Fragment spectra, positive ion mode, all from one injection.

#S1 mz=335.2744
(193.067 65),
(126.033 52),
(89.057 349),
(85.097 41),
(71.084 310) C5H11+,
(69.067 110),
(59.049 172) C3H7O+,
(58.074 52),
(57.069 999) C4H9+
Call: Likely formula C18H38O5 ([M+H]+, ion C18H39O5+). Likely class: Organooxygen compounds. (p = 0.95). Retention 2.4 min.
Structure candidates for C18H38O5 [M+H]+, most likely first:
CCCCCCCCOCC(C)OCC(C)OCCOCCO (in silico) (0.06)
2-[2-[2-(2-decoxyethoxy)ethoxy]ethoxy]ethanol, CCCCCCCCCCOCCOCCOCCOCCO (0.06)
CCCCC(CC)COCC(C)OCC(C)OCCOCCO (in silico) (0.05)
something else (0.83)

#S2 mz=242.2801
(242.278 94),
(168.084 40),
(107.086 31),
(85.100 221) C6H13+ loss of C10H23N,
(72.095 48),
(71.085 489) C5H11+ loss of C11H25N,
(58.071 87),
(57.069 999) C4H9+ loss of C12H27N,
(55.054 61) C4H7+ loss of C12H29N
Call: Ion formula C16H36N+; adduct and structure open. (p = 1.00). Retention 2.6 min.

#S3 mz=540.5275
(537.391 121),
(312.313 101),
(312.291 238) C19H38NO2+,
(311.297 241) C20H39O2+,
(284.293 363) C18H38NO+,
(283.265 467) C18H35O2+,
(256.260 999) C16H34NO+,
(233.137 192)
Call: Ion formula C34H70NO3+; adduct and structure open. (p = 0.99). Retention 3.9 min.

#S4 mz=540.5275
(538.429 67),
(508.267 86),
(312.299 240),
(311.291 691) C20H39O2+,
(302.297 84),
(285.295 238),
(284.291 999) C18H38NO+,
(283.262 764) C18H35O2+,
(275.269 118),
(274.275 207) C16H36NO2+,
(258.270 110),
(257.265 160),
(256.262 366) C16H34NO+,
(228.180 160),
(209.141 49),
(149.091 123),
(99.116 131) C7H15+,
(89.079 155),
(88.079 179),
(85.101 120) C6H13+
Call: Ion formula C34H70NO3+; adduct and structure open. (p = 0.99). Retention 3.9 min.

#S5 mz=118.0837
(118.086 999) precursor,
(102.926 18),
(92.898 19),
(90.903 67),
(89.938 16),
(79.940 7),
(76.936 8),
(64.976 7),
(63.940 10),
(63.926 21),
(62.980 18),
(60.985 24),
(60.077 8),
(59.073 215),
(58.064 80) C3H8N+ loss of C2H4O2
Call: Ion formula C5H12NO2+; adduct and structure open. (p = 0.92). Retention 4.4 min.

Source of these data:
Organism: Antarctic bacteria
Instrument: Agilent QTOF
Study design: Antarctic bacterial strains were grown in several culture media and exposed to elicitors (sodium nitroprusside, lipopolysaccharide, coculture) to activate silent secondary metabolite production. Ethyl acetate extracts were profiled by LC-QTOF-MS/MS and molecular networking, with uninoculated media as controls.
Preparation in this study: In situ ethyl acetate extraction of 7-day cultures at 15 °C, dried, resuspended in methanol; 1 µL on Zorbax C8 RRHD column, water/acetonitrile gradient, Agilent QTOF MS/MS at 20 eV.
Sample: treatment: untreated control; medium: GYA
Dataset: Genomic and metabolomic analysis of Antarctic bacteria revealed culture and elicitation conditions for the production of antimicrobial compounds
